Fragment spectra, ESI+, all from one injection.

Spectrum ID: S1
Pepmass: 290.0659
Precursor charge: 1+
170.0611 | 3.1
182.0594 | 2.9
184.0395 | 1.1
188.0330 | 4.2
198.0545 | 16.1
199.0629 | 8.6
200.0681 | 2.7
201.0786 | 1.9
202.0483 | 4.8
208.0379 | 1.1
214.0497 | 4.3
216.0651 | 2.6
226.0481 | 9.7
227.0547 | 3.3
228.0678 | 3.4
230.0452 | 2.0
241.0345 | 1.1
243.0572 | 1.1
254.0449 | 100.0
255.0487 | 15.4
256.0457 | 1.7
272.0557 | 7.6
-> Ion C14H12NO6+, likely [M+H]+ of C14H11NO6; structure open. Confidence 0.99. Retention 187 s.
Candidates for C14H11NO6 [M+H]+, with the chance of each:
- 5-(3-carboxy-4-hydroxyanilino)-2-hydroxybenzoic acid, O=C(O)c1cc(Nc2ccc(O)c(C(=O)O)c2)ccc1O 0.19
- not listed 0.81
Annotated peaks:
- 272.0557 = C14H10NO5+ (H2O lost)
- 254.0449 = C14H8NO4+ (2 H2O lost)
- 214.0497 = C12H8NO3+ (C2H4O3 lost)
- 198.0545 = C12H8NO2+ (C2H4O4 lost)

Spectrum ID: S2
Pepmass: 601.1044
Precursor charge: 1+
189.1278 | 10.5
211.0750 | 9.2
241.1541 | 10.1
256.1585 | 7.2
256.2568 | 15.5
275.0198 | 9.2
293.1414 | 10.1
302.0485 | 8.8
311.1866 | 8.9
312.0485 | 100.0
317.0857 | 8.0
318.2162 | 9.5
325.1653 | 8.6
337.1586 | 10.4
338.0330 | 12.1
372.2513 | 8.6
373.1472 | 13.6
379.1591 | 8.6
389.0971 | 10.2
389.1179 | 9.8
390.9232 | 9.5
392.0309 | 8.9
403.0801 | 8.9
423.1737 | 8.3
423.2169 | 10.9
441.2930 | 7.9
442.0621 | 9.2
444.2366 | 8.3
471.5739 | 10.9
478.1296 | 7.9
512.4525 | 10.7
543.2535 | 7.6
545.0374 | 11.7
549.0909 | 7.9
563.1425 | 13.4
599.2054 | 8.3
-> Ion C28H22N2NaO12+, likely [2M+Na]+ of C14H11NO6; structure open. Likely class: Benzene and substituted derivatives. Another ion of the same compound would help confirm this. Confidence 0.90. Retention 188 s.
Annotated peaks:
- 389.1179 = C27H17O3+
- 337.1586 = C25H21O+
- 211.0750 = C14H11O2+

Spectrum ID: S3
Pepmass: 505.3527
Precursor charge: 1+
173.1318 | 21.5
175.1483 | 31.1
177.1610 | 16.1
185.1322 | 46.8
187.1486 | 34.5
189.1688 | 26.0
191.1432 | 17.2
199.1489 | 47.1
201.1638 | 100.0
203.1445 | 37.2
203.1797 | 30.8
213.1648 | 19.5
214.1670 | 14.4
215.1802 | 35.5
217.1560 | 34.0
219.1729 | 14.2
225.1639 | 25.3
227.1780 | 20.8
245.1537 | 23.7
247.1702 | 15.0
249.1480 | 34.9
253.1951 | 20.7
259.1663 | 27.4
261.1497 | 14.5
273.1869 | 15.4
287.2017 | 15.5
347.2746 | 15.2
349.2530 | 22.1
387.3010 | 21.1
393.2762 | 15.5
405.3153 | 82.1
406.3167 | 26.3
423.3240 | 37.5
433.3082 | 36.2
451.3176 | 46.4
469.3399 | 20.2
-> Ion C30H49O6+, likely [M+H]+ of C30H48O6; structure open. Confidence 0.96. Retention 312 s.
Annotated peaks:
- 433.3082 = C30H41O2+ (H8O4 lost)
- 423.3240 = C29H43O2+ (CH6O4 lost)
- 405.3153 = C29H41O+
- 287.2017 = C19H27O2+
- 253.1951 = C19H25+
- 249.1480 = C15H21O3+
- 247.1702 = C16H23O2+
- 245.1537 = C16H21O2+
- 225.1639 = C17H21+
- 215.1802 = C16H23+
- 203.1797 = C15H23+
- 201.1638 = C15H21+
- 199.1489 = C15H19+
- 191.1432 = C13H19O+
- 187.1486 = C14H19+
- 185.1322 = C14H17+
- 175.1483 = C13H19+
- 173.1318 = C13H17+

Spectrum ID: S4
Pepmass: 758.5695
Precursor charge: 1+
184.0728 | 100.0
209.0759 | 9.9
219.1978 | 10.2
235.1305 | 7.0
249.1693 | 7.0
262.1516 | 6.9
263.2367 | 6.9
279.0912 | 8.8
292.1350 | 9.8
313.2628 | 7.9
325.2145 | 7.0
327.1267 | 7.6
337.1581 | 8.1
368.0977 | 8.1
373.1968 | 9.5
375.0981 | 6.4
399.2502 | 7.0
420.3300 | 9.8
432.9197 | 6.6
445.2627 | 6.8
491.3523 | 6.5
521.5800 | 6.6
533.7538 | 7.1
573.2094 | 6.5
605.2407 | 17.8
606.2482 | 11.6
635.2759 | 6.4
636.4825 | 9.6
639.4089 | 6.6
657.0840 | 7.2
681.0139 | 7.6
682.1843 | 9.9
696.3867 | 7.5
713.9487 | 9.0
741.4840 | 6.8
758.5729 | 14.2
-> Fragments are those of a phosphatidylcholine. Mass fits PC 34:2, C42H80NO8P, as [M+H]+. Only the total of carbons and double bonds is known. Retention 428 s.
Annotated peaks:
- 758.5729 = C42H81NO8P+ (precursor)
- 399.2502 = C18H40O7P+
- 373.1968 = C15H34O8P+
- 263.2367 = C18H31O+
- 249.1693 = C12H25O5+
- 219.1978 = C15H25N+•
- 184.0728 = C5H15NO4P+

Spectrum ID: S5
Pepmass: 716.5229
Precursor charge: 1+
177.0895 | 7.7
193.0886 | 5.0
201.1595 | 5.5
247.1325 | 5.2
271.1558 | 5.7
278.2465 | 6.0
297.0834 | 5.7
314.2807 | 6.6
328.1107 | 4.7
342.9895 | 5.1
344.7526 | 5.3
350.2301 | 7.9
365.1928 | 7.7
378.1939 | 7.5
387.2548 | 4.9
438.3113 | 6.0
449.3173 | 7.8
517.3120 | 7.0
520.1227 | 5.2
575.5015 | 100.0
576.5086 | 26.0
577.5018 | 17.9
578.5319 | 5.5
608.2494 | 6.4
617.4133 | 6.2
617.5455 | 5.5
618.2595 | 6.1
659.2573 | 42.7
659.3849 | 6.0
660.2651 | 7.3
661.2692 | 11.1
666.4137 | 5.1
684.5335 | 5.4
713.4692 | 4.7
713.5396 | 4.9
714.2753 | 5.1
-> Lipid: PE 34:2 (C39H74NO8P, [M+H]+). Retention 486 s.
Annotated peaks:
- 576.5086 = C33H71NO4P+
- 575.5015 = C37H67O4+
- 438.3113 = C25H45NO3P+
- 278.2465 = C18H32NO+
- 247.1325 = C15H19O3+

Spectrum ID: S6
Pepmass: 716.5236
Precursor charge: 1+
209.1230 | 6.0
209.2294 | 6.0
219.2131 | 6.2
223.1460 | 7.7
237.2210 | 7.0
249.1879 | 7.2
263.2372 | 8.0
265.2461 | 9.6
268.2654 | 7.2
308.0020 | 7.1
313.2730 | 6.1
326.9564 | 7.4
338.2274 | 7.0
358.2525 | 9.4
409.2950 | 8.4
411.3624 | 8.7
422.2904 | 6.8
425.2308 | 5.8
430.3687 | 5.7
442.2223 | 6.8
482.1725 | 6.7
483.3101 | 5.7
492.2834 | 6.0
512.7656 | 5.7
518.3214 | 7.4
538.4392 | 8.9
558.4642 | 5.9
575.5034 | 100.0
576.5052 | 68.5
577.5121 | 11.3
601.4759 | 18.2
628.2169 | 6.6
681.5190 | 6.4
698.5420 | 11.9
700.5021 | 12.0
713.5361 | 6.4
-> Level 3: PE 34:2 | C39H74NO8P | [M+H]+. Only the total of carbons and double bonds is known. Retention 512 s.
Annotated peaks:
- 700.5021 = C39H73O8P+•
- 601.4759 = C38H66O3P+
- 575.5034 = C37H67O4+
- 558.4642 = C32H65NO4P+
- 538.4392 = C32H61NO3P+
- 518.3214 = C26H49NO7P+
- 430.3687 = C28H48NO2+
- 425.2308 = C19H38O8P+
- 422.2904 = C24H40NO5+
- 409.2950 = C24H41O5+
- 358.2525 = C26H32N+
- 313.2730 = C19H37O3+
- 263.2372 = C18H31O+
- 237.2210 = C16H29O+
- 223.1460 = C10H24O3P+

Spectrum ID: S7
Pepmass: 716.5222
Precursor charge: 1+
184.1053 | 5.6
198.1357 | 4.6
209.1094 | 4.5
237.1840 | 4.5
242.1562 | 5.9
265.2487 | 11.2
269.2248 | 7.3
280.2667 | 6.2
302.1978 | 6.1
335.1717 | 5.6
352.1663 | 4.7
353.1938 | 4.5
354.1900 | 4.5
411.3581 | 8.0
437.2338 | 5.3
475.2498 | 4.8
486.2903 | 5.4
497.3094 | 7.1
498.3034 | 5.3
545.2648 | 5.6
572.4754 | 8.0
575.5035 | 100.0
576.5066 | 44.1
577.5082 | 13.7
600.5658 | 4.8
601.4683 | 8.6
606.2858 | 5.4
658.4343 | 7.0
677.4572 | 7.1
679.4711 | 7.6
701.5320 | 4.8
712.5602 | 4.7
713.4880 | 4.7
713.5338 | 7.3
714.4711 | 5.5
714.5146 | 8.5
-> Fragments are those of a phosphatidylethanolamine. Mass fits PE 34:2, C39H74NO8P, as [M+H]+. Retention 513 s.
Annotated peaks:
- 575.5035 = C37H67O4+
- 352.1663 = C18H27NO4P+
- 237.1840 = C15H25O2+

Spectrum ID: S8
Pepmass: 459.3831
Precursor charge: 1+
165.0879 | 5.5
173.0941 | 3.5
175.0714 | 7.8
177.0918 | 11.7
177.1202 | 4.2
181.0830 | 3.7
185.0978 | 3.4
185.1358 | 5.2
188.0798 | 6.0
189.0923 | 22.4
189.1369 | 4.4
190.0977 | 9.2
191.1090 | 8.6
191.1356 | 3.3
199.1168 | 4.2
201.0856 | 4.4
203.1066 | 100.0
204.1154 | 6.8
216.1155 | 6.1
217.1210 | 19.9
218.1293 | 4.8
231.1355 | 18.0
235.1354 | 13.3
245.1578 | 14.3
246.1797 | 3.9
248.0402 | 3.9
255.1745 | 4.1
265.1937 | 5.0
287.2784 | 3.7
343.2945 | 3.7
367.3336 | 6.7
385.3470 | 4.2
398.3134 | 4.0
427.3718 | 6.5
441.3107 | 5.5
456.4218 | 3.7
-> Composition C30H51O3+; not identified further. Confidence 0.92. Retention 592 s.
Annotated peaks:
- 385.3470 = C27H45O+ (C3H6O2 lost)
- 203.1066 = C13H15O2+
- 177.0918 = C11H13O2+

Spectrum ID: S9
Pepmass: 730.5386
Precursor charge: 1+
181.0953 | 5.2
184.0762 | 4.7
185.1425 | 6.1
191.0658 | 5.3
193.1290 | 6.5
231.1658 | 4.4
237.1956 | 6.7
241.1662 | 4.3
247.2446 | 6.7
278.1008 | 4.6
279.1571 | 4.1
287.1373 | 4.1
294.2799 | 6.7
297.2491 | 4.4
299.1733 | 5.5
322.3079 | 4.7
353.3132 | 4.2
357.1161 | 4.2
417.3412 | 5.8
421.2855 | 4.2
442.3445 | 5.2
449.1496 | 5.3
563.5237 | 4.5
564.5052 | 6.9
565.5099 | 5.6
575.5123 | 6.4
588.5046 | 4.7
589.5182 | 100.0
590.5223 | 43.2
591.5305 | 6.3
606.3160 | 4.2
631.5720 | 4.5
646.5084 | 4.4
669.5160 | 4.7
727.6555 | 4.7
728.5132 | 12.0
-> Lipid: PE 35:2 (C40H76NO8P, [M+H]+). Retention 606 s.
Annotated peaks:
- 589.5182 = C38H69O4+
- 442.3445 = C25H49NO3P+
- 294.2799 = C19H36NO+

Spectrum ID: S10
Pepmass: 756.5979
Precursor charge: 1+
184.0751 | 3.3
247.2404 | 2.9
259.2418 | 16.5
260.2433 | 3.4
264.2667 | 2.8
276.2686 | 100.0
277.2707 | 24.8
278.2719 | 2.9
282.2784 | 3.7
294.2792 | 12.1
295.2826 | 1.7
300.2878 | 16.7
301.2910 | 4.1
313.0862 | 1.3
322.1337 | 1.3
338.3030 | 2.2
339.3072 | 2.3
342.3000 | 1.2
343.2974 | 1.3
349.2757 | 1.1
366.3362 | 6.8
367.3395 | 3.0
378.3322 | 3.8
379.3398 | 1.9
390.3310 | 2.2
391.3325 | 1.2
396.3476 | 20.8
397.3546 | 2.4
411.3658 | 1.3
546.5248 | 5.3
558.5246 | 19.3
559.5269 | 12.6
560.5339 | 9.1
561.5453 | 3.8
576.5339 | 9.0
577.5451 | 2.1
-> Ion C43H82NO9+, likely [M+H]+ of C43H81NO9; structure open. Confidence 0.99. Retention 612 s.
Annotated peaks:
- 576.5339 = C37H70NO3+
- 559.5269 = C34H71O5+
- 558.5246 = C37H68NO2+
- 546.5248 = C36H68NO2+
- 396.3476 = C24H46NO3+
- 366.3362 = C23H44NO2+
- 294.2792 = C19H36NO+
- 276.2686 = C19H34N+
- 259.2418 = C19H31+

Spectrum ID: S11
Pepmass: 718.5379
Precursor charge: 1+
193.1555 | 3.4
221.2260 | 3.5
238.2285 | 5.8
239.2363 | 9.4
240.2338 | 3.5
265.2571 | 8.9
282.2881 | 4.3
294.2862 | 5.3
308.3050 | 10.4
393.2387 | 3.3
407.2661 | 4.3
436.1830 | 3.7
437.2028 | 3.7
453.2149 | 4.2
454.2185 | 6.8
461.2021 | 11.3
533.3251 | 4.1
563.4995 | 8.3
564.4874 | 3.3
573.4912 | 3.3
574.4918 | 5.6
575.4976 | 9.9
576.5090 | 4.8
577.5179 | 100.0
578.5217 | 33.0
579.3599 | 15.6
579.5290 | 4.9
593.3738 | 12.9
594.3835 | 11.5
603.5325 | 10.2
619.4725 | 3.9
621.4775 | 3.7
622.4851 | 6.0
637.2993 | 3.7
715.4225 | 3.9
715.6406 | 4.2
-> Lipid: PE 34:1 (C39H76NO8P, [M+H]+). Retention 725 s.
Annotated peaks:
- 577.5179 = C37H69O4+
- 576.5090 = C33H71NO4P+
- 533.3251 = C27H50O8P+
- 239.2363 = C16H31O+

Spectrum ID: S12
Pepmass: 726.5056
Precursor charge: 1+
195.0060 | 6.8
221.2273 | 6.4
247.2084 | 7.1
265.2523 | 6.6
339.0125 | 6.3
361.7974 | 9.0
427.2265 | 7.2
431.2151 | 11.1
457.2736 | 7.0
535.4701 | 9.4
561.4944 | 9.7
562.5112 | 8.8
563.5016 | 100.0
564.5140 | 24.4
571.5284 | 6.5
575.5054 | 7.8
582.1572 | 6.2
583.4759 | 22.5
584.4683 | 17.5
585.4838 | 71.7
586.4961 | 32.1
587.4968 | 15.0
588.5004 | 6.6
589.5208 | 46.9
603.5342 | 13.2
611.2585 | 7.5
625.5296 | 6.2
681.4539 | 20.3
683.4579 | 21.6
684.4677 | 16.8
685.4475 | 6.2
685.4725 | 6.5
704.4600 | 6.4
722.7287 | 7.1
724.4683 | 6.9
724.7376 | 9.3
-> PE 35:4, C40H72NO8P, [M+H]+; phosphatidylethanolamine by its class-specific fragments. Retention 726 s.
Annotated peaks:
- 603.5342 = C39H71O4+
- 589.5208 = C38H69O4+
- 586.4961 = C34H69NO4P+
- 584.4683 = C37H62NO4+
- 575.5054 = C37H67O4+
- 564.5140 = C39H66NO+
- 563.5016 = C36H67O4+
- 535.4701 = C34H63O4+
- 265.2523 = C18H33O+
- 195.0060 = C5H8O6P+

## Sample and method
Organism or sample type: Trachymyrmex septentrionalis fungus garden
Mass spectrometer: maXis
Run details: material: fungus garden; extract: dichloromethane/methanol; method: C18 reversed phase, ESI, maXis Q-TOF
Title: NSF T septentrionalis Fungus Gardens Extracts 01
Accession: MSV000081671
